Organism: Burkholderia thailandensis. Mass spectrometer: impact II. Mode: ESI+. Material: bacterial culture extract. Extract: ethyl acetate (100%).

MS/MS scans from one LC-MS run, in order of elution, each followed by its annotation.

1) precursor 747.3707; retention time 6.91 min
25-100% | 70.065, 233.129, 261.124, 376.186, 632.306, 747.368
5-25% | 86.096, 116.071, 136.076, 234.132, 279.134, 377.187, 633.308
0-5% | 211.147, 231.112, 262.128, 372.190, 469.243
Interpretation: Ion C39H51N6O9+, likely [M+H]+ of C39H50N6O9; structure open. Likely class: Polypeptides.
Peak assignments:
747.368: precursor
632.306: C34H42N5O7+
376.186: C19H26N3O5+
233.129: C13H17N2O2+
136.076: C8H10NO+
116.071: C5H10NO2+
86.096: C5H12N+
70.065: C4H8N+
Candidates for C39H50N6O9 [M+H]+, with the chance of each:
CC(C)CC(NC(=O)C(Cc1ccccc1)NC(=O)C1CCC(=O)N1)C(=O)N1CCCC1C(=O)NC(Cc1ccc(O)cc1)C(=O)N1CCCC1C(=O)O (in silico): 0.16
not listed: 0.84

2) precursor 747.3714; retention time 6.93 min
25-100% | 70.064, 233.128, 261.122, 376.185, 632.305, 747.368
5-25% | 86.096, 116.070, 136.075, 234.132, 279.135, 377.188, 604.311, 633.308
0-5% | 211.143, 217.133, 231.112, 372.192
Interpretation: Ion C39H51N6O9+, likely [M+H]+ of C39H50N6O9; structure open. Likely class: Polypeptides.
Peak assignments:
747.368: precursor
233.128: C13H17N2O2+
211.143: C11H19N2O2+
116.070: C5H10NO2+
86.096: C5H12N+
70.064: C4H8N+
Candidates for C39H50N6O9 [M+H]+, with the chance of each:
CC(C)CC(NC(=O)C(Cc1ccccc1)NC(=O)C1CCC(=O)N1)C(=O)N1CCCC1C(=O)NC(Cc1ccc(O)cc1)C(=O)N1CCCC1C(=O)O (in silico): 0.16
not listed: 0.84

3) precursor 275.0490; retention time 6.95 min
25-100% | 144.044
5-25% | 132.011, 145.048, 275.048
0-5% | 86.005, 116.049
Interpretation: Ion C13H11N2O3S+, likely [M+H]+ of C13H10N2O3S; structure open.
Peak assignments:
275.048: precursor
144.044: C9H6NO+
132.011: C4H6NO2S+
86.005: C3H4NS+
Candidates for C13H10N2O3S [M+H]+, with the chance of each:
Indolokine A4, O=C(C1=NC(C(=O)O)CS1)c1c[nH]c2ccccc12: 0.49
not listed: 0.51

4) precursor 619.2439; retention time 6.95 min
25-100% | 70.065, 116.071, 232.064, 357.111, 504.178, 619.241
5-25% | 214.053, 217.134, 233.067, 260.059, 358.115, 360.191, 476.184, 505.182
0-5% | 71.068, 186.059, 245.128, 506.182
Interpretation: Ion C29H39N4O9S+, likely [M+H]+ of C29H38N4O9S; structure open. Likely class: Carboxylic acids and derivatives.
Peak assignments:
619.241: precursor
504.178: C24H30N3O7S+
476.184: C23H30N3O6S+
360.191: C19H26N3O4+
357.111: C15H21N2O6S+
260.059: C10H14NO5S+
245.128: C14H17N2O2+
232.064: C9H14NO4S+
217.134: C13H17N2O+
214.053: C9H12NO3S+
116.071: C5H10NO2+
70.065: C4H8N+

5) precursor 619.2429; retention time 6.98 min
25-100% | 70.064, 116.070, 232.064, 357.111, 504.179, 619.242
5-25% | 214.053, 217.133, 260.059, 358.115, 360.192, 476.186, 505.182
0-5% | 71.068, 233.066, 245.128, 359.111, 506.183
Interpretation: Ion C29H39N4O9S+, likely [M+H]+ of C29H38N4O9S; structure open. Likely class: Carboxylic acids and derivatives.
Peak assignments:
619.242: precursor
504.179: C24H30N3O7S+
476.186: C23H30N3O6S+
360.192: C19H26N3O4+
357.111: C15H21N2O6S+
260.059: C10H14NO5S+
245.128: C14H17N2O2+
232.064: C9H14NO4S+
217.133: C13H17N2O+
214.053: C9H12NO3S+
116.070: C5H10NO2+
70.064: C4H8N+

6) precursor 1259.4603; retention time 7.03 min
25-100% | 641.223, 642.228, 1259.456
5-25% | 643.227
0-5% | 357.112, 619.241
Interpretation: No annotation.

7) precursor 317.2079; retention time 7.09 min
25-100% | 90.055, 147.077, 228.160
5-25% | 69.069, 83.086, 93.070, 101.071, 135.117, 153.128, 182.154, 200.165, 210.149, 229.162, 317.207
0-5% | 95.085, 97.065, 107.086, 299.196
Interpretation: Ion C15H29N2O5+, likely [M+H]+ of C15H28N2O5; structure open. Likely class: Carboxylic acids and derivatives.
Peak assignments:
317.207: precursor
228.160: C12H22NO3+ (loss of C3H7NO2)
210.149: C12H20NO2+
200.165: C11H22NO2+
182.154: C11H20NO+
153.128: C10H17O+
147.077: C5H11N2O3+
135.117: C10H15+
107.086: C8H11+
101.071: C4H9N2O+
97.065: C6H9O+
93.070: C7H9+
90.055: C3H8NO2+
83.086: C6H11+
69.069: C5H9+
Candidates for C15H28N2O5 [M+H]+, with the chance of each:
CCCCCCCC(O)CC(=O)NCC(=O)NC(C)C(=O)O (in silico): 0.21
not listed: 0.79

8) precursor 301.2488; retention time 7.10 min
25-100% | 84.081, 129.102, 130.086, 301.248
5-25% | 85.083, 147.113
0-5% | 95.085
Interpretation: [M+H]+ of C16H32N2O3: Lys-C10:0, CCCCCCCCCC(=O)NC(CCCCN)C(=O)O, or an isomer much like it. Likely class: Carboxylic acids and derivatives.
Peak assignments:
301.248: precursor
147.113: C6H15N2O2+
130.086: C6H12NO2+
129.102: C6H13N2O+
95.085: C7H11+
84.081: C5H10N+
Candidates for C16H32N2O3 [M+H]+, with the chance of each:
Lys-C10:0, CCCCCCCCCC(=O)NC(CCCCN)C(=O)O: 0.33
not listed: 0.67

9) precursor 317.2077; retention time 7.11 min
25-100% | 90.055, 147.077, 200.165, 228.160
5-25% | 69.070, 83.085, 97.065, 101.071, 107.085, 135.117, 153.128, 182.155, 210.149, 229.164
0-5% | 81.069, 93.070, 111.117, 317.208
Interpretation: Ion C15H29N2O5+, likely [M+H]+ of C15H28N2O5; structure open. Likely class: Carboxylic acids and derivatives.
Peak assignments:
317.208: precursor
228.160: C12H22NO3+ (loss of C3H7NO2)
210.149: C12H20NO2+
200.165: C11H22NO2+
182.155: C11H20NO+
153.128: C10H17O+
147.077: C5H11N2O3+
135.117: C10H15+
107.085: C8H11+
101.071: C4H9N2O+
97.065: C6H9O+
93.070: C7H9+
90.055: C3H8NO2+
83.085: C6H11+
69.070: C5H9+
Candidates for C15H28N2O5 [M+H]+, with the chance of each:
CCCCCCCC(O)CC(=O)NCC(=O)NC(C)C(=O)O (in silico): 0.21
not listed: 0.79

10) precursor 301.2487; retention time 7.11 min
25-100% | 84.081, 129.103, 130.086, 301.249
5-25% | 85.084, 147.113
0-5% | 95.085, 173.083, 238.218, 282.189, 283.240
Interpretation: [M+H]+ of C16H32N2O3: Lys-C10:0, CCCCCCCCCC(=O)NC(CCCCN)C(=O)O, or an isomer much like it. Likely class: Carboxylic acids and derivatives.
Peak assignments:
301.249: precursor
147.113: C6H15N2O2+
130.086: C6H12NO2+
129.103: C6H13N2O+
84.081: C5H10N+
Candidates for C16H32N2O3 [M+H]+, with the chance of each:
Lys-C10:0, CCCCCCCCCC(=O)NC(CCCCN)C(=O)O: 0.33
not listed: 0.67

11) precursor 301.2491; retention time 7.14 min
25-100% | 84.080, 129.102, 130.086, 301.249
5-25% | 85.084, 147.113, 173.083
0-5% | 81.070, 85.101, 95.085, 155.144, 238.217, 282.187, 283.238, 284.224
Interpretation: [M+H]+ of C16H32N2O3: Lys-C10:0, CCCCCCCCCC(=O)NC(CCCCN)C(=O)O, or an isomer much like it. Likely class: Carboxylic acids and derivatives.
Peak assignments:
301.249: precursor
283.238: C16H31N2O2+ (loss of H2O)
238.217: C15H28NO+ (loss of CH5NO2)
147.113: C6H15N2O2+
130.086: C6H12NO2+
129.102: C6H13N2O+
95.085: C7H11+
84.080: C5H10N+
Candidates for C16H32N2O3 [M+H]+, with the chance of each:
Lys-C10:0, CCCCCCCCCC(=O)NC(CCCCN)C(=O)O: 0.33
not listed: 0.67

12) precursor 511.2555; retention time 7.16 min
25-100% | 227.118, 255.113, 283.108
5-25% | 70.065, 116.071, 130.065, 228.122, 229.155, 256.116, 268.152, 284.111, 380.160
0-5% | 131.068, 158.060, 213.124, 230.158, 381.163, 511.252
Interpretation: Ion C27H35N4O6+, likely [M+H]+ of C27H34N4O6; structure open.
Peak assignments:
511.252: precursor
380.160: C21H22N3O4+
283.108: C16H15N2O3+
268.152: C12H20N4O3+•
255.113: C15H15N2O2+
229.155: C11H21N2O3+
227.118: C14H15N2O+
130.065: C9H8N+
116.071: C5H10NO2+
70.065: C4H8N+

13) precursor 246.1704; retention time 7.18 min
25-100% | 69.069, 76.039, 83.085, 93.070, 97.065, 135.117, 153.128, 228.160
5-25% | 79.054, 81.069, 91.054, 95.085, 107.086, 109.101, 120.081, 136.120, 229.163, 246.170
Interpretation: Neutral formula C12H23NO4 ([M+H]+); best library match 3-hydroxydecanoyl glycine, SMILES CCCCCCCC(O)CC(=O)NCC(=O)O.
Peak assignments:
246.170: precursor
228.160: C12H22NO3+ (loss of H2O)
153.128: C10H17O+ (loss of C2H7NO3)
135.117: C10H15+
109.101: C8H13+
107.086: C8H11+
97.065: C6H9O+
95.085: C7H11+
93.070: C7H9+
83.085: C6H11+
81.069: C6H9+
79.054: C6H7+
76.039: C2H6NO2+
69.069: C5H9+

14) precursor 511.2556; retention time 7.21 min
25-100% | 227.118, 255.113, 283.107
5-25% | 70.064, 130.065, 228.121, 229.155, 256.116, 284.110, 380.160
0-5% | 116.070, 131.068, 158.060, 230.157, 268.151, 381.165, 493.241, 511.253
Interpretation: Ion C27H35N4O6+, likely [M+H]+ of C27H34N4O6; structure open.
Peak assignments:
511.253: precursor
380.160: C21H22N3O4+
283.107: C16H15N2O3+
255.113: C15H15N2O2+
229.155: C11H21N2O3+
227.118: C14H15N2O+
130.065: C9H8N+
70.064: C4H8N+

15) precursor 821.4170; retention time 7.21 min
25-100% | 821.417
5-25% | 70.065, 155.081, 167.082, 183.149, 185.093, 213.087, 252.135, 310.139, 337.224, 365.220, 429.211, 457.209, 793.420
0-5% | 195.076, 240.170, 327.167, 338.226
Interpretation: Ion C41H57N8O10+, likely [M+H]+ of C41H56N8O10; structure open. Likely class: Carboxylic acids and derivatives.
Peak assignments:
821.417: precursor
429.211: C21H33O9+
365.220: C19H25N8+
337.224: C17H29N4O3+
252.135: C12H18N3O3+
240.170: C12H22N3O2+
213.087: C9H13N2O4+
195.076: C9H11N2O3+
183.149: C10H19N2O+
167.082: C8H11N2O2+
155.081: C7H11N2O2+
70.065: C4H8N+

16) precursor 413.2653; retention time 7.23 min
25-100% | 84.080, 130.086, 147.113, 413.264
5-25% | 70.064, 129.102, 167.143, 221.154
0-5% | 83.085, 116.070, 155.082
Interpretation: Ion C21H37N2O6+, likely [M+H]+ of C21H36N2O6; structure open. Likely class: Carboxylic acids and derivatives.
Peak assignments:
413.264: precursor
221.154: C14H21O2+
167.143: C11H19O+
155.082: C7H11N2O2+
147.113: C6H15N2O2+
130.086: C6H12NO2+
129.102: C6H13N2O+
116.070: C5H10NO2+
84.080: C5H10N+
83.085: C6H11+

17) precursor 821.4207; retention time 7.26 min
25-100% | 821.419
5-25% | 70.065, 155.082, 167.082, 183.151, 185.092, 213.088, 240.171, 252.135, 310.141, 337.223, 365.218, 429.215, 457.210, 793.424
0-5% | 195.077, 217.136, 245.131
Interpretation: Ion C41H57N8O10+, likely [M+H]+ of C41H56N8O10; structure open. Likely class: Carboxylic acids and derivatives.
Peak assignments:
821.419: precursor
793.424: C40H57N8O9+ (loss of CO)
310.141: C15H16N7O+
252.135: C14H20O4+•
240.171: C12H22N3O2+
195.077: C9H11N2O3+
185.092: C8H13N2O3+
167.082: C8H11N2O2+
155.082: C7H11N2O2+
70.065: C4H8N+

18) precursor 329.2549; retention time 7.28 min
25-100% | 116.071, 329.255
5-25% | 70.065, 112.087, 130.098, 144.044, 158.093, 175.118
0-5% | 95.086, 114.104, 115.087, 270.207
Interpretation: Ion C16H33N4O3+, likely [M+H]+ of C16H32N4O3; structure open. Likely class: Carboxylic acids and derivatives.
Peak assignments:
329.255: precursor
270.207: C15H28NO3+ (loss of CH5N3)
175.118: C6H15N4O2+
158.093: C6H12N3O2+
144.044: C9H6NO+
130.098: C5H12N3O+
116.071: C5H10NO2+
115.087: C5H11N2O+
112.087: C5H10N3+
95.086: C7H11+
70.065: C4H8N+

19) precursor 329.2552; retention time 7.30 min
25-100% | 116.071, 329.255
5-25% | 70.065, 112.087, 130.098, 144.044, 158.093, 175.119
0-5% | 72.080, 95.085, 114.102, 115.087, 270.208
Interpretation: Ion C16H33N4O3+, likely [M+H]+ of C16H32N4O3; structure open. Likely class: Carboxylic acids and derivatives.
Peak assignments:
329.255: precursor
175.119: C6H15N4O2+
158.093: C6H12N3O2+
144.044: C9H6NO+
130.098: C5H12N3O+
116.071: C5H10NO2+
115.087: C5H11N2O+
114.102: C5H12N3+
112.087: C5H10N3+
95.085: C7H11+
72.080: C4H10N+
70.065: C4H8N+

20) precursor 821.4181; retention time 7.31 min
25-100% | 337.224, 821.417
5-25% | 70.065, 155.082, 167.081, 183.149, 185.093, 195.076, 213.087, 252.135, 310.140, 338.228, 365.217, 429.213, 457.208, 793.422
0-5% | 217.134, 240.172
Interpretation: Ion C41H57N8O10+, likely [M+H]+ of C41H56N8O10; structure open. Likely class: Carboxylic acids and derivatives.
Peak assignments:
821.417: precursor
793.422: C40H57N8O9+ (loss of CO)
365.217: C17H33O8+
252.135: C12H18N3O3+
240.172: C12H22N3O2+
217.134: C13H17N2O+
213.087: C9H13N2O4+
195.076: C9H11N2O3+
185.093: C8H13N2O3+
183.149: C10H19N2O+
167.081: C8H11N2O2+
155.082: C7H11N2O2+
70.065: C4H8N+

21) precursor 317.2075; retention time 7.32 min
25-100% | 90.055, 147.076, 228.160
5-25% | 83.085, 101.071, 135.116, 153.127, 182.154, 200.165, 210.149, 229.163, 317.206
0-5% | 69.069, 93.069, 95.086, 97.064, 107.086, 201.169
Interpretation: Ion C15H29N2O5+, likely [M+H]+ of C15H28N2O5; structure open. Likely class: Carboxylic acids and derivatives.
Peak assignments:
317.206: precursor
228.160: C12H22NO3+ (loss of C3H7NO2)
210.149: C12H20NO2+
200.165: C11H22NO2+
182.154: C11H20NO+
153.127: C10H17O+
147.076: C5H11N2O3+
135.116: C10H15+
101.071: C4H9N2O+
97.064: C6H9O+
90.055: C3H8NO2+
83.085: C6H11+
69.069: C5H9+
Candidates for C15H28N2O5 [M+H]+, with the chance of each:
CCCCCCCC(O)CC(=O)NCC(=O)NC(C)C(=O)O (in silico): 0.21
not listed: 0.79

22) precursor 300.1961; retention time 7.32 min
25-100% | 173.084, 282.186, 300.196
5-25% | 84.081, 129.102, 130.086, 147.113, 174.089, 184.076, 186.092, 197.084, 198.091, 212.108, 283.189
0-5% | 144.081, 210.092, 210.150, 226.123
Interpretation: Ion C19H26NO2+, likely [M+H]+ of C19H25NO2; structure open. Likely class: Quinolines and derivatives.
Peak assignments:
300.196: precursor
282.186: C19H24NO+ (loss of H2O)
226.123: C15H16NO+ (loss of C4H10O)
212.108: C14H14NO+ (loss of C5H12O)
210.150: C12H20NO2+ (loss of C7H6)
198.091: C13H12NO+
197.084: C13H11NO+•
186.092: C12H12NO+
184.076: C12H10NO+
173.084: C11H11NO+•
144.081: C10H10N+
130.086: C6H12NO2+
84.081: C5H10N+
Candidates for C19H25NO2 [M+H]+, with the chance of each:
1-hydroxy-3-methyl-2-[(E)-non-2-enyl]quinolin-4-one, CCCCCCC=CCc1c(C)c(=O)c2ccccc2n1O: 0.29
2-[(E)-1-hydroxynon-2-enyl]-3-methyl-1H-quinolin-4-one, CCCCCCC=CC(O)c1[nH]c2ccccc2c(=O)c1C: 0.08
not listed: 0.63

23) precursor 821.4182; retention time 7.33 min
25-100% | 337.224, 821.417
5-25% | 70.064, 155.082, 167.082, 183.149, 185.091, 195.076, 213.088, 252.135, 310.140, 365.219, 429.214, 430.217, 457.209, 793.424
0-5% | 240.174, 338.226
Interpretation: Ion C41H57N8O10+, likely [M+H]+ of C41H56N8O10; structure open. Likely class: Carboxylic acids and derivatives.
Peak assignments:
821.417: precursor
793.424: C40H57N8O9+ (loss of CO)
310.140: C14H20N3O5+
252.135: C14H20O4+•
195.076: C9H11N2O3+
185.091: C8H13N2O3+
183.149: C10H19N2O+
167.082: C8H11N2O2+
155.082: C7H11N2O2+
70.064: C4H8N+

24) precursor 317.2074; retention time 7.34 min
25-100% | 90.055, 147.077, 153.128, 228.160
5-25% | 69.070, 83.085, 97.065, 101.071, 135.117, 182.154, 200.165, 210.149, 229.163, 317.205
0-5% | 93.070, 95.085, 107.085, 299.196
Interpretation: Ion C15H29N2O5+, likely [M+H]+ of C15H28N2O5; structure open. Likely class: Carboxylic acids and derivatives.
Peak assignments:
317.205: precursor
299.196: C15H27N2O4+ (loss of H2O)
228.160: C12H22NO3+ (loss of C3H7NO2)
210.149: C12H20NO2+
200.165: C11H22NO2+
182.154: C11H20NO+
153.128: C10H17O+
147.077: C5H11N2O3+
135.117: C10H15+
107.085: C8H11+
101.071: C4H9N2O+
97.065: C6H9O+
93.070: C7H9+
90.055: C3H8NO2+
83.085: C6H11+
69.070: C5H9+
Candidates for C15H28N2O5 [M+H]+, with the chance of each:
CCCCCCCC(O)CC(=O)NCC(=O)NC(C)C(=O)O (in silico): 0.21
not listed: 0.79

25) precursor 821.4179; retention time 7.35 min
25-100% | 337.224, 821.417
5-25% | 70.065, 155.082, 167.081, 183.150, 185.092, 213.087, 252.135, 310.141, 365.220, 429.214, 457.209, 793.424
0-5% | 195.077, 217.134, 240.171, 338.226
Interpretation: Ion C41H57N8O10+, likely [M+H]+ of C41H56N8O10; structure open. Likely class: Carboxylic acids and derivatives.
Peak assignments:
821.417: precursor
793.424: C40H57N8O9+ (loss of CO)
365.220: C19H25N8+
337.224: C17H29N4O3+
310.141: C15H16N7O+
252.135: C12H18N3O3+
240.171: C12H22N3O2+
217.134: C13H17N2O+
195.077: C9H11N2O3+
185.092: C8H13N2O3+
183.150: C10H19N2O+
167.081: C8H11N2O2+
155.082: C7H11N2O2+
70.065: C4H8N+

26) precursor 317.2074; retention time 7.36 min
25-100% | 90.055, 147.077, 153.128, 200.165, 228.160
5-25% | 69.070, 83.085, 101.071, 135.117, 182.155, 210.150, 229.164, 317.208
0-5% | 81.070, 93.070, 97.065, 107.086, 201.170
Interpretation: Ion C15H29N2O5+, likely [M+H]+ of C15H28N2O5; structure open. Likely class: Carboxylic acids and derivatives.
Peak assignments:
317.208: precursor
228.160: C12H22NO3+ (loss of C3H7NO2)
210.150: C12H20NO2+
200.165: C11H22NO2+
182.155: C11H20NO+
153.128: C10H17O+
147.077: C5H11N2O3+
135.117: C10H15+
101.071: C4H9N2O+
97.065: C6H9O+
90.055: C3H8NO2+
83.085: C6H11+
69.070: C5H9+
Candidates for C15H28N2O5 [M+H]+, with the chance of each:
CCCCCCCC(O)CC(=O)NCC(=O)NC(C)C(=O)O (in silico): 0.21
not listed: 0.79

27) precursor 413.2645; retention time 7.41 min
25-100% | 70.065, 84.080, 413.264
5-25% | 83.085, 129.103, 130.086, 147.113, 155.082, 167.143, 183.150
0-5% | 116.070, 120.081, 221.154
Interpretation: Ion C21H37N2O6+, likely [M+H]+ of C21H36N2O6; structure open. Likely class: Carboxylic acids and derivatives.
Peak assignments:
413.264: precursor
221.154: C14H21O2+
183.150: C10H19N2O+
167.143: C11H19O+
155.082: C7H11N2O2+
147.113: C6H15N2O2+
130.086: C6H12NO2+
129.103: C6H13N2O+
120.081: C8H10N+
116.070: C5H10NO2+
84.080: C5H10N+
83.085: C6H11+
70.065: C4H8N+

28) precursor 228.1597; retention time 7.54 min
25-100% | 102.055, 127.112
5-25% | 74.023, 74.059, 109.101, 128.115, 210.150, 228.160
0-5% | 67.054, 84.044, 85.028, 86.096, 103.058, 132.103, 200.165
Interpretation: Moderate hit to C8-homoserine lactone, CCCCCCCC(=O)NC1CCOC1=O; C12H21NO3 as [M+H]+. The formula is firmer than the structure. (Organic acids and derivatives > Carboxylic acids and derivatives).
Peak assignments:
228.160: precursor
200.165: C11H22NO2+ (loss of CO)
127.112: C8H15O+
109.101: C8H13+
102.055: C4H8NO2+

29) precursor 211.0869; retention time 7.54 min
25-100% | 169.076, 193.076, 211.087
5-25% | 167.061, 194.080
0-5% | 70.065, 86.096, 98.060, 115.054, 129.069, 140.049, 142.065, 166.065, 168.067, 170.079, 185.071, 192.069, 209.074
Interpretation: [M+H]+ of C13H10N2O. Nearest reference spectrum 1-acetyl beta carboline, CC(=O)c1nccc2c1[nH]c1ccccc12; the fit is partial, so an isomer is as likely. Belongs to Harmala alkaloids.
Peak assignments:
211.087: precursor
193.076: C13H9N2+ (loss of H2O)
185.071: C11H9N2O+ (loss of C2H2)
169.076: C11H9N2+ (loss of C2H2O)
167.061: C11H7N2+ (loss of C2H4O)
166.065: C12H8N+ (loss of CH3NO)
